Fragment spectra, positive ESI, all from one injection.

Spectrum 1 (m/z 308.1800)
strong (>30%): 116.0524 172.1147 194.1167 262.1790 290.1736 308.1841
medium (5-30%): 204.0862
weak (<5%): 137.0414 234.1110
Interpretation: Unassigned. Retention time: 8.3 min.

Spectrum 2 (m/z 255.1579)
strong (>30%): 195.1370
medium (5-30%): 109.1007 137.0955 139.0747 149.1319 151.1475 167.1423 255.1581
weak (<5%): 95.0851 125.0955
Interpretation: Ion formula C14H23O4+; adduct and structure open. Retention time: 8.4 min.
Annotated peaks: 255.1581 = precursor; 195.1370 = C12H19O2+ (loss of C2H4O2); 167.1423 = C11H19O+ (loss of C3H4O3); 151.1475 = C11H19+; 149.1319 = C11H17+; 139.0747 = C8H11O2+; 137.0955 = C9H13O+; 125.0955 = C8H13O+; 109.1007 = C8H13+; 95.0851 = C7H11+

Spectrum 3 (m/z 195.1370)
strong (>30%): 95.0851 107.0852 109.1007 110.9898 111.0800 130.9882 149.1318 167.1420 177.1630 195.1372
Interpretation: Ion formula C12H19O2+; adduct and structure open. Retention time: 8.4 min.
Annotated peaks: 195.1372 = precursor; 167.1420 = C11H19O+ (loss of CO); 149.1318 = C11H17+ (loss of CH2O2); 111.0800 = C7H11O+ (loss of C5H8O); 109.1007 = C8H13+ (loss of C4H6O2); 107.0852 = C8H11+ (loss of C4H8O2); 95.0851 = C7H11+

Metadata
Source given for the study: environmental samples
MS platform: Q Exactive
This injection: method: C18 reverse phase, positive mode, Q Exactive; material: soil dissolved organic matter; extract: solid phase extraction (PPL), methanol
Study: Soil DOM
Repository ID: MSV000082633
